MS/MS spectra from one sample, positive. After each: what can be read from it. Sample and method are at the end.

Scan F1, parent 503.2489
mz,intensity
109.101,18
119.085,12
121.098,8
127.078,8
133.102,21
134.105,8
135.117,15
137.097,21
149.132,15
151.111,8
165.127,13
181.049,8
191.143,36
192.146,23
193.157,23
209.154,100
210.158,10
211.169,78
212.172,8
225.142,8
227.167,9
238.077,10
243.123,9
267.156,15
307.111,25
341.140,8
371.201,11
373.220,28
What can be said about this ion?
C24H39O11+; most likely C24H38O11 as [M+H]+. No structure assigned. Confidence 0.92. Elutes at 196 s.

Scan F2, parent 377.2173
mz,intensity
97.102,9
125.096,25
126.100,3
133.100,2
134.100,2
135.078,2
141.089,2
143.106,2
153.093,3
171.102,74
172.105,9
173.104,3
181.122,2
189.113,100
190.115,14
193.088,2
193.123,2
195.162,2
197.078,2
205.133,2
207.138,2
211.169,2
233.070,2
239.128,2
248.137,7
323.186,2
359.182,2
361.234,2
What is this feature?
The ion is C18H33O8+. Confidence 1.00. Elutes at 211 s.

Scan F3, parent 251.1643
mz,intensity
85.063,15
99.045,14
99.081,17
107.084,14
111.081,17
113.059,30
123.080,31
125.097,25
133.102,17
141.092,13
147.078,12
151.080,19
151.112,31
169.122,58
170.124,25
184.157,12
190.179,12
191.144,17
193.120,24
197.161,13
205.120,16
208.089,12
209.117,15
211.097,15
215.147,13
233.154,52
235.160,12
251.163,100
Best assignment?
Peaks explained: 233.154 C15H21O2+, 169.122 C10H17O2+, 151.112 C10H15O+, 123.080 C8H11O+. The ion is C15H23O3+. Confidence 0.99. Elutes at 213 s.

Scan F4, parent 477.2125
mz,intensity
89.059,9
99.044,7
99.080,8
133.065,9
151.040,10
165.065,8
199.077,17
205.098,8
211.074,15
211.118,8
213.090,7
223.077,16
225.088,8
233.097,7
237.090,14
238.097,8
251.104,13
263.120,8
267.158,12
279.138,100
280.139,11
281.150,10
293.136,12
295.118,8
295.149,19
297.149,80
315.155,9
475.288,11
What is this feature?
Assigned ions: 297.149 C19H21O3+, 295.149 C23H19+, 279.138 C19H19O2+, 211.074 C14H11O2+. C25H33O9+; most likely C25H32O9 as [M+H]+. No structure assigned. Confidence 0.94. Elutes at 221 s.

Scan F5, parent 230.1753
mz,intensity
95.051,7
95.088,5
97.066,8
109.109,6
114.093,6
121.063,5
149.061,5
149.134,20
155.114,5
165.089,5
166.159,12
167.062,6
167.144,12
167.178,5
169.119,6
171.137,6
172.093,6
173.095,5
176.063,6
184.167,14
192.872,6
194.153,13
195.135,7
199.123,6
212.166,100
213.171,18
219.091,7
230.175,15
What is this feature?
The ion is C12H24NO3+. Confidence 1.00. Elutes at 246 s.

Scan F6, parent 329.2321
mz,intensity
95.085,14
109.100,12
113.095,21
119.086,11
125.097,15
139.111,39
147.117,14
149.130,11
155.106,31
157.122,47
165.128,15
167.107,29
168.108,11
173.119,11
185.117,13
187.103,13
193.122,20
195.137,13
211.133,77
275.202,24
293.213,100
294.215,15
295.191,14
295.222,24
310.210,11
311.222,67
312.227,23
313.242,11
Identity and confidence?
C18H33O5+; most likely C18H32O5 as [M+H]+. No structure assigned. Confidence 0.80. Elutes at 286 s.

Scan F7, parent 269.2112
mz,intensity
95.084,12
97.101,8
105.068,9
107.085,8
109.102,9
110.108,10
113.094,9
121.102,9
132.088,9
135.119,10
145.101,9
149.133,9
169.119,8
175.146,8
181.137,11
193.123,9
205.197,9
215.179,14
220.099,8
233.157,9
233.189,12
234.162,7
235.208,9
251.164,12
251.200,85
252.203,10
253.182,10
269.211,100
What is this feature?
Fragment formulas: 251.200 C16H27O2+, 233.189 C16H25O+, 215.179 C16H23+. The ion is C16H29O3+. Confidence 0.97. Elutes at 293 s.

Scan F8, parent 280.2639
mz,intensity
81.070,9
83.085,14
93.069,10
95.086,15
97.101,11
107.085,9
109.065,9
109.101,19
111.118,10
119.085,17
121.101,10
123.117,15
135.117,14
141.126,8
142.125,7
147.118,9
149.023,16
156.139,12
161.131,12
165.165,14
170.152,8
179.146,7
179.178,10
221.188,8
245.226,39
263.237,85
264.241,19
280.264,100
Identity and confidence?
The ion is C18H34NO+. Confidence 1.00. Elutes at 353 s.

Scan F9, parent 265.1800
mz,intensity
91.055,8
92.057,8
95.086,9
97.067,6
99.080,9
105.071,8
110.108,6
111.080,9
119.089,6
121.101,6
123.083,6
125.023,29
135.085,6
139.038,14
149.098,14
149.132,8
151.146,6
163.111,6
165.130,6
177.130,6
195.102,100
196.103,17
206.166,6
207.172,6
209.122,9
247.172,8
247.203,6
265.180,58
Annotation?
The ion is C16H25O3+. Confidence 0.96. Elutes at 354 s.

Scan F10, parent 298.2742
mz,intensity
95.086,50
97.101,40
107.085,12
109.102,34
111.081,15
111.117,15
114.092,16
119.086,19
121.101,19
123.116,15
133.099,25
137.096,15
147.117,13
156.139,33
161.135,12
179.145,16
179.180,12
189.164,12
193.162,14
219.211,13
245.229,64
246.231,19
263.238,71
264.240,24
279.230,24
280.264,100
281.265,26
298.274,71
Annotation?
The ion is C18H36NO2+. Confidence 1.00. Elutes at 392 s.

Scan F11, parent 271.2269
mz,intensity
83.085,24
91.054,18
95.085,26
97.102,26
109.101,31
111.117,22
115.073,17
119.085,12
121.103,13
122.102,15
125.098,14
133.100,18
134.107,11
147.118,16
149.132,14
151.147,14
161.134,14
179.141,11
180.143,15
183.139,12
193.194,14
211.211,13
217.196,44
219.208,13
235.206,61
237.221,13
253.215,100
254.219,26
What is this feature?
Main product ions: 253.215 C16H29O2+, 235.206 C16H27O+, 217.196 C16H25+, 109.101 C8H13+. Best ion formula, uncertain: C16H31O3+. Confidence 0.88. Elutes at 417 s.

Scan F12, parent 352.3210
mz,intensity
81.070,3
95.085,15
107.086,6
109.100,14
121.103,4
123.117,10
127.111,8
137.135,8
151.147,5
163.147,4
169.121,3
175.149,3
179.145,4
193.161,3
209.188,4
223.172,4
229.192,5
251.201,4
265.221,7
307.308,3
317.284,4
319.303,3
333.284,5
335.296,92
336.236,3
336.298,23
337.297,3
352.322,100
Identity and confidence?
Assigned ions: 335.296 C22H39O2+, 95.085 C7H11+. The ion is C22H42NO2+. Confidence 1.00. Elutes at 436 s.

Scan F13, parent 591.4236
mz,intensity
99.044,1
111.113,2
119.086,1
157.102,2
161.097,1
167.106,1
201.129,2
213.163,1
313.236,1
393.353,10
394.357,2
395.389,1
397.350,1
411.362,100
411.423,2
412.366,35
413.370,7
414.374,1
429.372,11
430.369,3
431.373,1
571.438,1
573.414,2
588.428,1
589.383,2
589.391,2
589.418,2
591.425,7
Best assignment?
C35H59O7+; most likely C35H58O7 as [M+H]+. No structure assigned. Confidence 0.92. Elutes at 449 s.
Possible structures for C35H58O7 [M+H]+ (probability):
CCC(CCC(C)C1CCC2C3C(=O)C=C4CC(OC5OC(CO)C(O)C(O)C5O)CCC4(C)C3CCC12C)C(C)C, p=47%
none of these, p=53%

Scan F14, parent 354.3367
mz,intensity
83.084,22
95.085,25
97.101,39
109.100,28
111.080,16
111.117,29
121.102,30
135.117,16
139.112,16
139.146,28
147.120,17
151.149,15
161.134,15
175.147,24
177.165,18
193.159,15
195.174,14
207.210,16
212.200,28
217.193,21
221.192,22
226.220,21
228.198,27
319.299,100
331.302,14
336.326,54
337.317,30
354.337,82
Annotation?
Fragments: 336.326 C22H42NO+, 319.299 C22H39O+. Best ion formula, uncertain: C22H44NO2+. Confidence 0.81. Elutes at 463 s.

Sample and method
Listed for the study as a whole: Homo sapiens, environmental samples
Acquired on: maXis
Preparation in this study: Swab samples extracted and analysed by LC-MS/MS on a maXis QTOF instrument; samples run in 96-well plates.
Material: house wall surface
Title: Amazon skin and environmental samples
